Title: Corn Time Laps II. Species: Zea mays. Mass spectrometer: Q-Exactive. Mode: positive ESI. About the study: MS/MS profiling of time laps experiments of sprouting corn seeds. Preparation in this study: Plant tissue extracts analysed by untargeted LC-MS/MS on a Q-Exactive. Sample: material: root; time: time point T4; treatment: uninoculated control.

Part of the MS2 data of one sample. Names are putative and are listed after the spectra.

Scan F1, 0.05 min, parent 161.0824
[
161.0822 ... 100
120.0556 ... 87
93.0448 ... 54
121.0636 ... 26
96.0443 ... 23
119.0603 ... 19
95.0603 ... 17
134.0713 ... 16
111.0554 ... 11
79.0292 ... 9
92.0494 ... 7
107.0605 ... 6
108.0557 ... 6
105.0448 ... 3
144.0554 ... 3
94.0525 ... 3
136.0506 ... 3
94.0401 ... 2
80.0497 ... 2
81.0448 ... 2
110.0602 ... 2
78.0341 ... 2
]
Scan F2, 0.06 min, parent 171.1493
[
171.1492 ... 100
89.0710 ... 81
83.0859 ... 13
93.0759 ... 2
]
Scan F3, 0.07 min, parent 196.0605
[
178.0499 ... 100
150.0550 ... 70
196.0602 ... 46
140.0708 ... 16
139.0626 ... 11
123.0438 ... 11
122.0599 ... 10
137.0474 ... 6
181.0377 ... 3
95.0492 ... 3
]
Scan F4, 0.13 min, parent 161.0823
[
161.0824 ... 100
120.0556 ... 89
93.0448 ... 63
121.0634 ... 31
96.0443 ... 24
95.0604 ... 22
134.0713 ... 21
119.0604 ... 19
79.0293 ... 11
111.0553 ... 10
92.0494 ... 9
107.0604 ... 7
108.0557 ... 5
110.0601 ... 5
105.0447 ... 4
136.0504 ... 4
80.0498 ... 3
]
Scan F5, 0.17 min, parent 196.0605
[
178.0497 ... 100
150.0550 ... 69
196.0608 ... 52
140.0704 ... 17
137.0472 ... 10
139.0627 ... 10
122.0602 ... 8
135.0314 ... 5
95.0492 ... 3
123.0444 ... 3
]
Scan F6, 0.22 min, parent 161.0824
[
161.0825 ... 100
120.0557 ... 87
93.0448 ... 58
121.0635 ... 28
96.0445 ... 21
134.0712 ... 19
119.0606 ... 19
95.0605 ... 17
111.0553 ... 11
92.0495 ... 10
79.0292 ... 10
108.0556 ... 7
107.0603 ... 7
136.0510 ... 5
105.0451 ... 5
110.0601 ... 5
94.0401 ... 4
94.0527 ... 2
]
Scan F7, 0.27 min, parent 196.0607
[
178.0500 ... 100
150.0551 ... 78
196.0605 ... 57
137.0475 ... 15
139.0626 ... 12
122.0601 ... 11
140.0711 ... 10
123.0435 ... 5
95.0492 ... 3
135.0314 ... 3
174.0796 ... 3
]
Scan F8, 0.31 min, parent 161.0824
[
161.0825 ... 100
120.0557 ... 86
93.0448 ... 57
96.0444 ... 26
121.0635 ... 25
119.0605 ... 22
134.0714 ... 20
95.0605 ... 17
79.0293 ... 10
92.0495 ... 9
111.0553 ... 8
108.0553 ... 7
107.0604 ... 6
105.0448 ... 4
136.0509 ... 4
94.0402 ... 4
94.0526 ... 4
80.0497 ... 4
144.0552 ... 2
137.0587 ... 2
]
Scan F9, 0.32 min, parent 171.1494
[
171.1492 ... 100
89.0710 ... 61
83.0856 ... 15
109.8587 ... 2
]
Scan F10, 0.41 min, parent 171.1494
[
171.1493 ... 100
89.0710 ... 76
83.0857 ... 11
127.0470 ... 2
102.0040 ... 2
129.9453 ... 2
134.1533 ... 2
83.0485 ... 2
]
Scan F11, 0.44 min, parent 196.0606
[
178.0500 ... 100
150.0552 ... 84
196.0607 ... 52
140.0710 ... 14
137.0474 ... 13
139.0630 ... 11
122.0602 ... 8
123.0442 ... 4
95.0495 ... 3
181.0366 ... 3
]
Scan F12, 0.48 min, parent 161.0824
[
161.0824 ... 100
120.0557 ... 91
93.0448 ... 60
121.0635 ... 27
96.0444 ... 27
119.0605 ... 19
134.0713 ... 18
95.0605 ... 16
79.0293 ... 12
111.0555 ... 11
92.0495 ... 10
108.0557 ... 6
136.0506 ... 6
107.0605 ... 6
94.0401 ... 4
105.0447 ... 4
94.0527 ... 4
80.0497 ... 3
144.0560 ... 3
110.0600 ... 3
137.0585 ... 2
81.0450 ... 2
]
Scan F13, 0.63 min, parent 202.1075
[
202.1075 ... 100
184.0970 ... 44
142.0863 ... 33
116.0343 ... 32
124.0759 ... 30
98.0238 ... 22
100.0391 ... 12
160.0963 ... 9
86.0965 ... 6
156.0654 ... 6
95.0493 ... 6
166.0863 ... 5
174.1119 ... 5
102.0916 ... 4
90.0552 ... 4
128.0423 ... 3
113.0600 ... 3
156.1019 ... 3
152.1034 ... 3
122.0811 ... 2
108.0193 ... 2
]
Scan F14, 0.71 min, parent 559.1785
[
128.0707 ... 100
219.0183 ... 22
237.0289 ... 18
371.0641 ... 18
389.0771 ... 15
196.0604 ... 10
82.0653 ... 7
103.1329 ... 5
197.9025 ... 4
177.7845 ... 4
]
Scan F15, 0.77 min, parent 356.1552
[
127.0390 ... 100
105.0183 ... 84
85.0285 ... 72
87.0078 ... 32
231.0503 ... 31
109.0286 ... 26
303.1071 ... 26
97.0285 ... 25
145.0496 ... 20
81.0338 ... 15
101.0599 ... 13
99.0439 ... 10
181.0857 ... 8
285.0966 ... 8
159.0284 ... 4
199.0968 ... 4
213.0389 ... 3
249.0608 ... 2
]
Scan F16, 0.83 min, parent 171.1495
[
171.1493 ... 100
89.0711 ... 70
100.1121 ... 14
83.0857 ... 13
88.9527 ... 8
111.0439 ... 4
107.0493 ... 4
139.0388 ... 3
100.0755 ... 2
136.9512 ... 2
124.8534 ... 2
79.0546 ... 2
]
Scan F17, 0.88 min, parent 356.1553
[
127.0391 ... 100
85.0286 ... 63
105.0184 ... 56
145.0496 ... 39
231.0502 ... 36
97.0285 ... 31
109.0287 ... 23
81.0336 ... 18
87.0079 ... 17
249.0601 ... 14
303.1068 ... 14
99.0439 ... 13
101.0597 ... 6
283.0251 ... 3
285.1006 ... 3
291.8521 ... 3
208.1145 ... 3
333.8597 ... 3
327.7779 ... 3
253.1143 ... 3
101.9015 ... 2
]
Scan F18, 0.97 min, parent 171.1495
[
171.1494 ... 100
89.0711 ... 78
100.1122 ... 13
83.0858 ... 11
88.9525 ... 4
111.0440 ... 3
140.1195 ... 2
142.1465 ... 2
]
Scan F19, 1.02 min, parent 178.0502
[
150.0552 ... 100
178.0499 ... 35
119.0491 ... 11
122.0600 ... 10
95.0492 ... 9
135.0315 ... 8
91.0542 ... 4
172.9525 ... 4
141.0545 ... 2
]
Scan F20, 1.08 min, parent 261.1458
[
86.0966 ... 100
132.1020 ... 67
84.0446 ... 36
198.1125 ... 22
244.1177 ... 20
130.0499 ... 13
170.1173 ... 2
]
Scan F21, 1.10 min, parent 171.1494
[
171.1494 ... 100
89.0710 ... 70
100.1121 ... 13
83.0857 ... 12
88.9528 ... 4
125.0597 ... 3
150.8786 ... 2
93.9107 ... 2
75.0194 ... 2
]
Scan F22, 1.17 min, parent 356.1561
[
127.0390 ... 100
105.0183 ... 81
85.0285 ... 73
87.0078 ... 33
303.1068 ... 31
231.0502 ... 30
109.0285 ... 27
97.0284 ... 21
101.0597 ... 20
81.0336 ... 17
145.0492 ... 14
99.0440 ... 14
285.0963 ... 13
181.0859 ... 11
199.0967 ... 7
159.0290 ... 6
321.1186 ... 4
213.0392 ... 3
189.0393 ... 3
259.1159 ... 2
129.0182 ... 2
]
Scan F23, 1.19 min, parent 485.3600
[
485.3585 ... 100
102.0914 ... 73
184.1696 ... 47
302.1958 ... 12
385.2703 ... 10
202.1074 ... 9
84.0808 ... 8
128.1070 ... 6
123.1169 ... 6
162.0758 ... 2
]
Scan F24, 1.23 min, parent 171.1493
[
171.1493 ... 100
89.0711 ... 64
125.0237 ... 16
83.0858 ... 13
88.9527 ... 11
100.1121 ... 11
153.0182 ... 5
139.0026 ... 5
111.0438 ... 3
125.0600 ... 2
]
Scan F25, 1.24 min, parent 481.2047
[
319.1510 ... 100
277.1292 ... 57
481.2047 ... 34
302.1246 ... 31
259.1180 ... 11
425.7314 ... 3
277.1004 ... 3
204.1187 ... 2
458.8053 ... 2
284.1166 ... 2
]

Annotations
F1 (161.0824): Composition C8H9N4+; not identified further. Estimated probability 1.00.
F2 (171.1493): Likely formula C9H18N2O ([M+H]+, ion C9H19N2O+). Estimated probability 0.93.
F3 (196.0605): Likely formula C9H9NO4 ([M+H]+, ion C9H10NO4+). Estimated probability 0.95.
Possible structures for C9H9NO4 [M+H]+ (probability): 2-Hydroxy-7-methoxy-2H-1,4-benzoxazin-3(4H)-one, COc1ccc2c(c1)OC(O)C(=O)N2, p=0.55 | something else, p=0.45
F4 (161.0823): Composition C8H9N4+; not identified further. Estimated probability 1.00.
F5 (196.0605): Likely formula C9H9NO4 ([M+H]+, ion C9H10NO4+). Estimated probability 0.96.
Possible structures for C9H9NO4 [M+H]+ (probability): 2-Hydroxy-7-methoxy-2H-1,4-benzoxazin-3(4H)-one, COc1ccc2c(c1)OC(O)C(=O)N2, p=0.55 | something else, p=0.45
F6 (161.0824): Composition C8H9N4+; not identified further.
F7 (196.0607): Likely formula C9H9NO4 ([M+H]+, ion C9H10NO4+).
Possible structures for C9H9NO4 [M+H]+ (probability): 2-Hydroxy-7-methoxy-2H-1,4-benzoxazin-3(4H)-one, COc1ccc2c(c1)OC(O)C(=O)N2, p=0.55 | something else, p=0.45
F8 (161.0824): Composition C8H9N4+; not identified further.
F9 (171.1494): Likely formula C9H18N2O ([M+H]+, ion C9H19N2O+). Estimated probability 0.94.
F10 (171.1494): Likely formula C9H18N2O ([M+H]+, ion C9H19N2O+).
F11 (196.0606): Likely formula C9H9NO4 ([M+H]+, ion C9H10NO4+).
Possible structures for C9H9NO4 [M+H]+ (probability): 2-Hydroxy-7-methoxy-2H-1,4-benzoxazin-3(4H)-one, COc1ccc2c(c1)OC(O)C(=O)N2, p=0.55 | something else, p=0.45
F12 (161.0824): Composition C8H9N4+; not identified further. Estimated probability 1.00.
F13 (202.1075): Composition C9H16NO4+; not identified further.
F14 (559.1785): Unknown.
F15 (356.1552): Likely formula C13H22O10 ([M+NH4]+, ion C13H26NO10+).
F16 (171.1495): Likely formula C9H18N2O ([M+H]+, ion C9H19N2O+). Estimated probability 0.92.
Possible structures for C9H18N2O [M+H]+ (probability): 2-amino-N-cyclohexylpropanamide, CC(N)C(=O)NC1CCCCC1, p=0.04 | 2-(methylamino)-N-(1-methylcyclopentyl)acetamide, CNCC(=O)NC1(C)CCCC1, p=0.04 | 1-Cyclohexyl-3-ethylurea, CCNC(=O)NC1CCCCC1, p=0.04 | something else, p=0.88
F17 (356.1553): Likely formula C13H22O10 ([M+NH4]+, ion C13H26NO10+). Estimated probability 0.99.
F18 (171.1495): Likely formula C9H18N2O ([M+H]+, ion C9H19N2O+). Estimated probability 0.93.
Possible structures for C9H18N2O [M+H]+ (probability): 2-amino-N-cyclohexylpropanamide, CC(N)C(=O)NC1CCCCC1, p=0.04 | 2-(methylamino)-N-(1-methylcyclopentyl)acetamide, CNCC(=O)NC1(C)CCCC1, p=0.04 | 1-Cyclohexyl-3-ethylurea, CCNC(=O)NC1CCCCC1, p=0.04 | something else, p=0.88
F19 (178.0502): Composition C9H8NO3+; not identified further.
F20 (261.1458): [M+H]+, C11H20N2O5, CC(C)CC(N=C(O)CCC(N)C(=O)O)C(=O)O, gamma-Glutamylleucine [level 2] Isomers are not excluded.
F21 (171.1494): Likely formula C9H18N2O ([M+H]+, ion C9H19N2O+).
Possible structures for C9H18N2O [M+H]+ (probability): 2-amino-N-cyclohexylpropanamide, CC(N)C(=O)NC1CCCCC1, p=0.04 | 2-(methylamino)-N-(1-methylcyclopentyl)acetamide, CNCC(=O)NC1(C)CCCC1, p=0.04 | 1-Cyclohexyl-3-ethylurea, CCNC(=O)NC1CCCCC1, p=0.04 | something else, p=0.88
F22 (356.1561): Likely formula C13H22O10 ([M+NH4]+, ion C13H26NO10+). Estimated probability 1.00.
F23 (485.3600): Likely formula C26H48N2O6 ([M+H]+, ion C26H49N2O6+). Estimated probability 0.98.
Possible structures for C26H48N2O6 [M+H]+ (probability): CC1(C)CC(OC(=O)CCC(=O)OC2CC(C)(C)N(CCO)C(C)(C)C2)CC(C)(C)N1CCO, p=0.49 | CCON1C(C)(C)CC(OC(=O)CCC(=O)OC2CC(C)(C)N(OCC)C(C)(C)C2)CC1(C)C, p=0.05 | something else, p=0.46
F24 (171.1493): Likely formula C9H18N2O ([M+H]+, ion C9H19N2O+).
Possible structures for C9H18N2O [M+H]+ (probability): 2-amino-N-cyclohexylpropanamide, CC(N)C(=O)NC1CCCCC1, p=0.04 | 2-(methylamino)-N-(1-methylcyclopentyl)acetamide, CNCC(=O)NC1(C)CCCC1, p=0.04 | 1-Cyclohexyl-3-ethylurea, CCNC(=O)NC1CCCCC1, p=0.04 | something else, p=0.88
F25 (481.2047): Not annotated.
